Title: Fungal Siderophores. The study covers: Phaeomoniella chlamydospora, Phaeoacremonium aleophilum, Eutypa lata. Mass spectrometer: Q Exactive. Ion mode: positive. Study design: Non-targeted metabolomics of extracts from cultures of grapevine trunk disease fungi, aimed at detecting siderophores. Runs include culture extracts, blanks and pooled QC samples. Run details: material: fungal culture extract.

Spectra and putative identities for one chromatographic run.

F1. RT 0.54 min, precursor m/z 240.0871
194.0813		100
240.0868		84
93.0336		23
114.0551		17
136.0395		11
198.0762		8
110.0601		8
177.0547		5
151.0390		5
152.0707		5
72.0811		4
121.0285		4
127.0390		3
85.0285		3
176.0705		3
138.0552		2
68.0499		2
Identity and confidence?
C11H14NO5+; most likely C11H13NO5 as [M+H]+. No structure assigned.
Peak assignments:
- 72.0811 C4H10N+
- 93.0336 C6H5O+
- 110.0601 C6H8NO+
- 114.0551 C5H8NO2+
- 136.0395 C7H6NO2+
- 151.0390 C8H7O3+ (loss of C3H7NO2)
- 152.0707 C8H10NO2+ (loss of C3H4O3)
- 177.0547 C10H9O3+ (loss of CH5NO2)
- 194.0813 C10H12NO3+ (loss of CH2O2)
- 198.0762 C9H12NO4+ (loss of C2H2O)
- 240.0868 C11H14NO5+ precursor
Ranked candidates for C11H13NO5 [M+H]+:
- Cc1cc(O)c(C2CCC(C(=O)O)N2)c(=O)o1 (in silico) 0.15
- CC(=NC(C)C(=O)O)c1c(O)oc(C)cc1=O (in silico) 0.03
- not listed 0.82

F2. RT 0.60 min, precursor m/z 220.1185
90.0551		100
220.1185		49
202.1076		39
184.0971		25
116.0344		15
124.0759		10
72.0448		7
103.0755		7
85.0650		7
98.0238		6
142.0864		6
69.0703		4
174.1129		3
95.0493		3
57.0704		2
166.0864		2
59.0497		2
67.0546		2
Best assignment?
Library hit: pantothenic acid; C9H17NO5; [M+H]+; OC(C(=O)NCCC(=O)O)C(C)(C)CO.
Peak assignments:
- 57.0704 C4H9+
- 59.0497 C3H7O+
- 67.0546 C5H7+
- 69.0703 C5H9+
- 72.0448 C3H6NO+
- 85.0650 C5H9O+
- 90.0551 C3H8NO2+
- 95.0493 C6H7O+
- 98.0238 C4H4NO2+
- 103.0755 C5H11O2+
- 116.0344 C4H6NO3+
- 124.0759 C7H10NO+ (loss of C2H8O4)
- 142.0864 C7H12NO2+ (loss of C2H6O3)
- 166.0864 C9H12NO2+ (loss of 3 H2O)
- 174.1129 C8H16NO3+ (loss of CH2O2)
- 184.0971 C9H14NO3+ (loss of 2 H2O)
- 202.1076 C9H16NO4+ (loss of H2O)
- 220.1185 C9H18NO5+ precursor

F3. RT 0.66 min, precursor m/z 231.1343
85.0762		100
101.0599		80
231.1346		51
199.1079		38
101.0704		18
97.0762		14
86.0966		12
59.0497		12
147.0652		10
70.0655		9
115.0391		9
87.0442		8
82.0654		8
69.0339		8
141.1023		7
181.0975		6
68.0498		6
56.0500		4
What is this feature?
Ion formula C10H19N2O4+; adduct and structure open.
Peak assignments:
- 56.0500 C3H6N+
- 59.0497 C3H7O+
- 68.0498 C4H6N+
- 69.0339 C4H5O+
- 70.0655 C4H8N+
- 82.0654 C5H8N+
- 85.0762 C4H9N2+
- 86.0966 C5H12N+
- 87.0442 C4H7O2+
- 97.0762 C5H9N2+
- 101.0599 C5H9O2+
- 101.0704 C4H9N2O+
- 115.0391 C5H7O3+
- 141.1023 C7H13N2O+ (loss of C3H6O3)
- 147.0652 C6H11O4+ (loss of C4H8N2)
- 181.0975 C9H13N2O2+ (loss of CH6O2)
- 199.1079 C9H15N2O3+ (loss of CH4O)
- 231.1346 C10H19N2O4+ precursor
